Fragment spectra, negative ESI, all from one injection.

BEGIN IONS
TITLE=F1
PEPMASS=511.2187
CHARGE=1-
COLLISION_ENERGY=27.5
59.014 4 C2H3O2-
71.014 6 C3H3O2-
73.030 2 C3H5O2-
81.035 1 C5H5O-
83.014 2 C4H3O2-
85.029 3 C4H5O2-
95.014 3 C5H3O2-
101.025 5 C4H5O3-
109.030 3 C6H5O2-
111.009 2 C5H3O3-
113.025 2 C5H5O3-
121.030 8 C7H5O2-
122.001 2
123.009 8
127.004 2 C5H3O4-
135.045 1 C8H7O2-
136.988 2
137.025 16 C7H5O3-
138.033 5 C7H6O3-•
139.004 4
153.020 1 C7H5O4-
153.056 10 C8H9O3-
155.035 4 C7H7O4-
166.999 3
179.035 1 C9H7O4-
181.015 12 C8H5O5-
182.022 8 C8H6O5-•
183.030 5 C8H7O5-
196.038 1
197.046 26 C9H9O5-
225.041 3 C10H9O6-
271.171 1 C18H23O2-
349.202 3 C20H29O5-
481.174 3
496.197 5 C24H32O11-•
511.218 100 precursor
END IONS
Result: Ion C25H35O11-, likely [M-H]- of C25H36O11; structure open.

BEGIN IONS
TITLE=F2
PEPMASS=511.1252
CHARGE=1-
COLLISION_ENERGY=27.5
59.014 12 C2H3O2-
59.016 2
61.988 2
71.014 2
72.993 26 C2HO3-
101.024 2
109.030 5 C6H5O2-
121.030 10 C7H5O2-
122.038 5
123.010 3
123.045 11 C7H7O2-
124.017 26 C6H4O3-•
132.022 3
133.030 41 C8H5O2-
134.038 12 C8H6O2-•
135.045 23 C8H7O2-
137.025 4
138.033 3
139.040 41 C7H7O3-
149.024 5 C8H5O3-
150.033 2
151.040 6 C8H7O3-
161.025 98 C9H5O3-
162.028 4
177.020 2
178.027 10 C9H6O4-•
179.035 8 C9H7O4-
185.025 2
197.046 5 C9H9O5-
210.052 2
211.061 5 C10H11O5-
298.048 3
313.073 14 C17H13O6-
321.041 2
349.093 100 C17H17O8-
350.096 5
END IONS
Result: Ion formula C26H23O11-; adduct and structure open.

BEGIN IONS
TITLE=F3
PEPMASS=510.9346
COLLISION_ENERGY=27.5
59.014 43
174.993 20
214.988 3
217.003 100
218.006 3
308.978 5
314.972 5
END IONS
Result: Unassigned.

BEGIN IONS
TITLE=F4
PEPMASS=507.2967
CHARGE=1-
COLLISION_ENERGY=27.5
59.014 3
99.045 20 C5H7O2-
117.035 24 C8H5O-
118.043 4
119.050 33 C8H7O-
121.030 4
145.030 100 C9H5O2-
146.033 2
161.025 4
163.040 20 C9H7O3-
287.223 8 C16H31O4-
415.249 14 C25H35O5- (loss of C3H8O3)
433.260 16 C25H37O6- (loss of C3H6O2)
507.297 59 precursor
END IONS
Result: Ion formula C28H43O8-; adduct and structure open.

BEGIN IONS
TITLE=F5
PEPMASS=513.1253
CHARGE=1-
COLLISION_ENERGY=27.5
57.034 2
59.014 15 C2H3O2-
71.014 15 C3H3O2-
72.993 2
83.014 4
85.030 14 C4H5O2-
87.009 29 C3H3O3-
96.960 2
113.024 4 C5H5O3-
115.004 52 C4H3O4-
127.003 5 C5H3O4-
132.022 2
134.038 18 C8H6O2-•
135.046 3
149.061 3
160.017 15
161.024 2
175.025 100 C6H7O6-
175.040 22 C10H7O3-
176.048 3
191.072 4 C11H11O3-
193.051 15 C10H9O4-
235.061 13 C12H11O5-
265.073 2
295.083 4 C14H15O7-
337.093 18 C16H17O8-
441.138 2
513.125 3 precursor
END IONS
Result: Best ion formula, uncertain: C22H25O14-.

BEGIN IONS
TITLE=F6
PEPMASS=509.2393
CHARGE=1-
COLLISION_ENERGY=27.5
59.014 100 C2H3O2-
71.014 57 C3H3O2-
72.993 4 C2HO3-
73.030 2 C3H5O2-
85.030 11 C4H5O2-
89.025 64 C3H5O3-
95.014 4 C5H3O2-
101.025 26 C4H5O3-
109.030 4
113.025 21 C5H5O3-
119.035 25 C4H7O4-
131.035 2 C5H7O4-
135.045 4
143.035 5 C6H7O4-
149.046 3 C5H9O5-
161.024 5
161.046 4
179.056 9 C6H11O6-
197.046 3
247.170 3
275.165 28
285.076 2
285.186 28 C19H25O2-
287.200 6
303.197 15 C19H27O3-
311.056 3
329.176 31 C20H25O4-
437.218 5
END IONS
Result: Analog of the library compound (CC(C)=CCc1cc(OC2OC(CO)C(O)C(O)C2O)cc(CC=C(C)C)c1C(O)C(=O)O); mass difference +44.0262, +C2H4O. Likely C26H38O10, observed as [M-H]-. The link is tentative.

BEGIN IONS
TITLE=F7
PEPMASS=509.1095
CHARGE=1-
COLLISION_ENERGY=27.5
59.014 7 C2H3O2-
72.993 18 C2HO3-
109.029 4
123.045 9 C7H7O2-
133.030 20 C8H5O2-
135.045 21 C8H7O2-
149.025 3
151.040 2
161.025 100 C9H5O3-
162.029 2
179.035 18 C9H7O4-
197.046 23 C9H9O5-
347.077 5 C17H15O8-
359.077 29 C18H15O8-
END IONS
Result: Ion C26H21O11-, likely [M-H]- of C26H22O11; structure open.

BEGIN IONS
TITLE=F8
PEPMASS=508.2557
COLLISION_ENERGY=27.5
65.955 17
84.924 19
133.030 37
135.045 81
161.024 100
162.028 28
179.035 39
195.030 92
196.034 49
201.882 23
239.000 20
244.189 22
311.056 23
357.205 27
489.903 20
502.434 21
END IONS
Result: Unknown.

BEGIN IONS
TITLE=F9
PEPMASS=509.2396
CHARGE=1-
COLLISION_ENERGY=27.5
59.014 3
71.014 3
72.993 3
133.030 3
135.046 8 C8H7O2-
161.025 11 C9H5O3-
179.035 4 C9H7O4-
197.046 3
244.148 4
255.176 4 C18H23O-
273.186 86 C18H25O2-
274.190 6
303.197 100 C19H27O3-
304.202 5
311.056 3
465.250 55 C25H37O8- (loss of CO2)
466.253 4
509.236 5 precursor
END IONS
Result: Ion C26H37O10-, likely [M-H]- of C26H38O10; structure open. Class: Prenol lipids.

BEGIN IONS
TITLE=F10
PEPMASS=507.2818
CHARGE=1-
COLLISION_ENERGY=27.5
59.014 95 C2H3O2-
71.014 8 C3H3O2-
72.993 3
73.030 5 C3H5O2-
85.030 6 C4H5O2-
101.025 9 C4H5O3-
113.025 4
135.045 4 C8H7O2-
161.025 3
197.046 4 C9H9O5-
309.077 3
405.252 3
447.261 3
465.270 3
489.272 5 C24H41O10- (loss of H2O)
507.282 100 precursor
END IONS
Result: Ion C24H43O11-, likely [M-H]- of C24H44O11; structure open.

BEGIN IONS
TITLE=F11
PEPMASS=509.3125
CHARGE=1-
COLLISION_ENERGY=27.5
59.014 100 C2H3O2-
71.014 5 C3H3O2-
73.030 2
101.024 3
161.025 2
END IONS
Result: Ion C28H45O8-, likely [M-H]- of C28H46O8; structure open.

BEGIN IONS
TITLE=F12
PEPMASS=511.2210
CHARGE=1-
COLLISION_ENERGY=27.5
59.014 3
119.050 87 C8H7O-
120.054 3
135.045 2
145.030 9 C9H5O2-
161.025 2
163.040 100 C9H7O3-
164.043 3
325.093 6 C15H17O8-
349.165 3
END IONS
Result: Ion C25H35O11-, likely [M-H]- of C25H36O11; structure open.

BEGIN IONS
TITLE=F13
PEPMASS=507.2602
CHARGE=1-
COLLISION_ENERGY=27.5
59.014 10 C2H3O2-
69.059 8
72.993 4
73.029 2
97.066 2
99.045 100 C5H7O2-
108.022 4
123.009 3
123.045 3
124.017 2
133.029 5 C8H5O2-
135.045 9 C8H7O2-
136.016 3
141.056 3
145.029 3
161.025 20 C9H5O3-
179.035 7 C9H7O4-
195.030 43 C9H7O5-
209.118 2
267.065 4
311.057 2
END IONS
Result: Best ion formula, uncertain: C27H39O9-.

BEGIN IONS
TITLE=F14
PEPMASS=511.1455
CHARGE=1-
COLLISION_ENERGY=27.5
59.014 2
71.014 6 C3H3O2-
72.993 2
101.025 2
108.022 5
109.030 52 C6H5O2-
113.025 2
121.030 2
122.038 5
123.045 2
135.045 5 C8H7O2-
150.032 31 C8H6O3-•
151.040 7 C8H7O3-
152.012 2
153.020 90 C7H5O4-
154.023 2
161.025 3
165.056 32 C9H9O3-
179.035 2
195.030 2
297.062 50 C13H13O8-
298.065 2
511.146 100 precursor
END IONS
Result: Ion C23H27O13-, likely [M-H]- of C23H28O13; structure open.

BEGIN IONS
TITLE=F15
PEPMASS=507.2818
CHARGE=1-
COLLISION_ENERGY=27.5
59.014 95 C2H3O2-
71.014 8 C3H3O2-
72.993 3
73.030 5 C3H5O2-
85.030 6 C4H5O2-
101.025 9 C4H5O3-
113.025 4
135.045 4 C8H7O2-
161.025 3
197.046 4 C9H9O5-
309.077 3
405.252 3
447.261 3
465.270 3
489.272 5 C24H41O10- (loss of H2O)
507.282 100 precursor
END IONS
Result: Ion C24H43O11-, likely [M-H]- of C24H44O11; structure open.

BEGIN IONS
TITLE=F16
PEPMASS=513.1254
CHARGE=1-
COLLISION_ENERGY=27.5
83.014 22 C4H3O2-
109.030 14 C6H5O2-
111.009 30 C5H3O3-
113.025 6 C5H5O3-
122.038 10 C7H6O2-•
123.045 6 C7H7O2-
125.025 8 C6H5O3-
135.046 8 C8H7O2-
137.024 5 C7H5O3-
139.004 29
139.040 5 C7H7O3-
149.025 12 C8H5O3-
156.007 27 C6H4O5-•
157.014 24 C6H5O5-
161.024 9 C9H5O3-
163.040 5 C9H7O3-
177.020 8 C9H5O4-
187.041 7 C11H7O3-
190.028 5
191.035 13 C10H7O4-
193.051 30 C10H9O4-
203.035 7 C11H7O4-
205.014 9
206.022 16 C10H6O5-•
207.067 23 C11H11O4-
231.067 5 C13H11O4-
233.046 7 C12H9O5-
234.053 27 C12H10O5-•
275.056 10 C14H11O6-
279.052 6 C13H11O7-
279.087 8 C14H15O6-
289.072 17 C15H13O6-
307.083 100 C15H15O7-
308.087 5
441.104 7 C19H21O12- (loss of C3H4O2)
513.127 5 precursor
END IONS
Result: Ion C22H25O14-, likely [M-H]- of C22H26O14; structure open.

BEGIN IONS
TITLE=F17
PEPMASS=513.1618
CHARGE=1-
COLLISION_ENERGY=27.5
57.035 95 C3H5O-
59.014 100 C2H3O2-
72.993 4 C2HO3-
99.045 87 C5H7O2-
99.986 3
101.024 14 C4H5O3-
105.112 4
125.025 35 C6H5O3-
133.030 4
135.046 19 C8H7O2-
161.025 12 C9H5O3-
179.036 4
179.832 3
END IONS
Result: Ion C23H29O13-, likely [M-H]- of C23H30O13; structure open.

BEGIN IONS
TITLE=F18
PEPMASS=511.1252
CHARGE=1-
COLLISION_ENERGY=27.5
59.014 48 C2H3O2-
71.014 3
72.993 15 C2HO3-
73.030 3
101.024 5 C4H5O3-
113.025 2
121.030 3
123.045 3
124.017 3
133.030 32 C8H5O2-
134.038 5
135.046 11 C8H7O2-
139.040 7 C7H7O3-
150.032 2
151.040 4 C8H7O3-
161.025 100 C9H5O3-
162.028 3
178.027 3
179.035 3
229.124 3
257.046 5 C14H9O5-
287.093 3
349.093 34 C17H17O8-
350.095 2
END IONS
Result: Ion formula C26H23O11-; adduct and structure open.
